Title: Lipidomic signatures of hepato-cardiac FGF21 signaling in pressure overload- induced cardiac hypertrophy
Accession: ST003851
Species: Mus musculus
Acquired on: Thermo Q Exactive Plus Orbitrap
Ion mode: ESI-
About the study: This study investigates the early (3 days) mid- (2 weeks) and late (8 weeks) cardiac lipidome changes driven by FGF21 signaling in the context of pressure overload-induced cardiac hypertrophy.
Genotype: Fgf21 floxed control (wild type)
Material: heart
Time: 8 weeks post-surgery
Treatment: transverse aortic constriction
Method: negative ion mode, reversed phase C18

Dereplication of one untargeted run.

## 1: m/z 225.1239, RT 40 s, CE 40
85.0030 2
136.1116 1
163.8867 1
164.8947 2
182.1179 37 C10H16NO2- loss of HNCO
225.1245 100 C11H17N2O3- (precursor)
Call: Likely formula C11H18N2O3 ([M-H]-, ion C11H17N2O3-). Confidence 0.99.
Chance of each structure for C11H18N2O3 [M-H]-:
  pentobarbital, CCCC(C)C1(CC)C(=O)NC(=O)NC1=O (0.26)
  Amobarbital, CCC1(CCC(C)C)C(=O)N=C(O)NC1=O (0.22)
  5-ethyl-5-pentan-3-yl-1,3-diazinane-2,4,6-trione, CCC(CC)C1(CC)C(=O)NC(=O)NC1=O (0.05)
  5-ethyl-5-(2-methylbutyl)-1,3-diazinane-2,4,6-trione, CCC(C)CC1(CC)C(=O)NC(=O)NC1=O (0.03)
  other (0.44)

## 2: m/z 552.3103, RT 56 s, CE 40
59.0124 10
78.9575 32
152.9949 3
168.0420 6
224.0698 8 C7H15NO5P-
229.1962 8 C17H25-
242.0804 13 C7H17NO6P-
249.1861 3
283.2432 47 C21H31-
327.2334 100 C22H31O2-
552.3073 5 C29H47NO7P- (precursor)
Call: Likely formula C29H48NO7P ([M-H]-, ion C29H47NO7P-). Likely class: Glycerophospholipids. Confidence 0.97.
Chance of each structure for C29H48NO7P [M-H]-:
  CCC=CCC=CCC=CCC=CCC=CCC=CCCC(=O)OCC(O)COP(=O)(O)OCCN(C)C (in silico) (0.13)
  other (0.87)

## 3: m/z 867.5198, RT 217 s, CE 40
78.9576 14
87.9742 10
283.2426 22 C21H31-
327.2336 89 C22H31O2-
329.2492 100 C22H33O2-
362.9451 11
470.6866 11
688.0078 12
867.5235 39 C50H76O10P- (precursor)
Call: Likely formula C50H77O10P ([M-H]-, ion C50H76O10P-). Likely class: Glycerophospholipids. Confidence 0.97.

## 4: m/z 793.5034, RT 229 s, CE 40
136.0101 6
149.0452 6 C5H9O5-
223.8233 6
247.3028 6
279.2332 100 C18H31O2-
303.2326 73 C20H31O2-
516.5167 7
543.1605 8
793.4975 18 C44H74O10P- (precursor)
Call: Likely formula C44H75O10P ([M-H]-, ion C44H74O10P-). Confidence 0.95.

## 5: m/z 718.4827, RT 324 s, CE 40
59.0122 13
61.9868 23
78.9576 40
129.9296 7
140.0107 12 C6H4O4-•
145.1654 6
211.2062 11 C14H27O-
283.2435 44 C21H31-
327.2334 100 C22H31O2-
408.2537 26 C26H34NO3-
568.9673 10
588.4720 8
718.4822 25 C41H69NO7P- (precursor)
Call: Ion formula C41H69NO7P-; adduct and structure open. Likely class: Glycerophospholipids. Confidence 0.99.

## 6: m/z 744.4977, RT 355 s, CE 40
53.9169 9
61.9868 16
78.9575 37
161.1708 12
283.2428 42 C21H31-
327.2334 100 C22H31O2-
434.2683 22 C21H41NO6P-
744.4935 18 C43H71NO7P- (precursor)
Call: Ion formula C43H71NO7P-; adduct and structure open. Confidence 0.98.

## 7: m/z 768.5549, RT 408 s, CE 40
78.9576 17
168.0415 4
224.0674 2
279.2331 90 C18H31O2-
281.2486 100 C18H33O2-
506.3243 3
768.5523 14 C43H79NO8P- (precursor)
Call: Likely formula C43H80NO8P ([M-H]-, ion C43H79NO8P-). Confidence 0.98.
Chance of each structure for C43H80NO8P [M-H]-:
  PE-NMe2(18:2(9Z,12Z)/18:1(9Z)), CCCCCC=CCC=CCCCCCCCC(=O)OCC(COP(=O)(O)OCCN(C)C)OC(=O)CCCCCCCC=CCCCCCCCC (0.14)
  PE-NMe2(18:1(9Z)/18:2(9Z,12Z)), CCCCCC=CCC=CCCCCCCCC(=O)OC(COC(=O)CCCCCCCC=CCCCCCCCC)COP(=O)(O)OCCN(C)C (0.03)
  other (0.83)

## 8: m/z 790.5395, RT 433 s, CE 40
57.9701 6
73.9029 6
78.9574 34
89.0216 6
152.9948 7 C3H6O5P-
241.2182 20
255.2335 54 C16H31O2-
267.2335 53 C17H31O2-
281.2485 100 C18H33O2-
303.2335 9 C20H31O2-
329.2498 61
730.5433 56
790.5300 15 C45H77NO8P- (precursor)
Call: Likely formula C45H78NO8P ([M-H]-, ion C45H77NO8P-). Confidence 0.97.
